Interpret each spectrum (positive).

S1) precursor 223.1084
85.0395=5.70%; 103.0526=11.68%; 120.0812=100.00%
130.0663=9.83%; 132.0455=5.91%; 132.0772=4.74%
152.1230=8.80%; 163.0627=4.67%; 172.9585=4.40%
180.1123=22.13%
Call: C11H15N2O3+; most likely C11H14N2O3 as [M+H]+. No structure assigned. Likely class: Carboxylic acids and derivatives. Retention 1.3 min.
Peak assignments: 120.0812 C8H10N+; 85.0395 C3H5N2O+

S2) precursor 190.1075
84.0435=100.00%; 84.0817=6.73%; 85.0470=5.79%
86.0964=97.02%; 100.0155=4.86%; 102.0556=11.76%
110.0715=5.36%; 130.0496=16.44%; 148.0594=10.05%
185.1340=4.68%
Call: Composition C8H16NO4+; not identified further. Likely class: Carboxylic acids and derivatives. Retention 1.2 min.
Peak assignments: 130.0496 C5H8NO3+ (loss of C3H8O); 102.0556 C4H8NO2+ (loss of C4H8O2); 86.0964 C5H12N+; 84.0817 C5H10N+; 84.0435 C4H6NO+

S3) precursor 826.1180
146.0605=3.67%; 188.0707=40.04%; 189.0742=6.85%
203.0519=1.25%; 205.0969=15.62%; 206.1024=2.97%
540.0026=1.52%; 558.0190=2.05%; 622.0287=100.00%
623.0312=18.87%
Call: Not annotated. Retention 2.0 min.

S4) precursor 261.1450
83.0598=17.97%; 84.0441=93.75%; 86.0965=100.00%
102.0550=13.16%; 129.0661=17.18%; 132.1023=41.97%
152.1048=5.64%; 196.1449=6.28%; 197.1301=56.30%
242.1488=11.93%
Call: C11H21N2O5+; most likely C11H20N2O5 as [M+H]+. No structure assigned. Likely class: Carboxylic acids and derivatives. Retention 1.2 min.
Peak assignments: 132.1023 C6H14NO2+; 129.0661 C5H9N2O2+; 102.0550 C4H8NO2+; 86.0965 C5H12N+; 84.0441 C4H6NO+; 83.0598 C4H7N2+
Structure candidates for C11H20N2O5 [M+H]+, most likely first: 43% glutamylisoleucine, CCC(C)C(NC(=O)C(N)CCC(=O)O)C(=O)O; 3% Glu-Leu, CC(C)CC(NC(=O)C(N)CCC(=O)O)C(=O)O; 3% gamma-Glu-Ile, CCC(C)C(NC(=O)CCC(N)C(=O)O)C(=O)O; 51% other

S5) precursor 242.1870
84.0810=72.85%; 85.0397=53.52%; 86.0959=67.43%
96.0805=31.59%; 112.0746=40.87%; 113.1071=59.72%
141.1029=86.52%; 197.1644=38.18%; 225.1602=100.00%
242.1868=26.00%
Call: C12H24N3O2+; most likely C12H23N3O2 as [M+H]+. No structure assigned. Retention 1.3 min.
Peak assignments: 242.1868 C12H24N3O2+ precursor; 225.1602 C12H21N2O2+ (loss of NH3); 197.1644 C11H21N2O+ (loss of CH3NO); 141.1029 C7H13N2O+; 113.1071 C6H13N2+; 96.0805 C6H10N+; 86.0959 C5H12N+; 85.0397 C3H5N2O+; 84.0810 C5H10N+
Structure candidates for C12H23N3O2 [M+H]+, most likely first: 34% 3-(4-aminobutyl)-6-(2-methylpropyl)piperazine-2,5-dione, CC(C)CC1NC(=O)C(CCCCN)NC1=O; 12% 3-(4-aminobutyl)-6-[(2S)-butan-2-yl]piperazine-2,5-dione, CCC(C)C1NC(=O)C(CCCCN)NC1=O (in silico); 54% other

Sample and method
Source: Bacteroides fragilis
Instrument: maXis
Time: 72 h anaerobic incubation
Extract: methanol
Material: bacterial culture
Medium: fecal culture medium with bile salts
Strain: Bacteroides fragilis CL07T12C05
Method: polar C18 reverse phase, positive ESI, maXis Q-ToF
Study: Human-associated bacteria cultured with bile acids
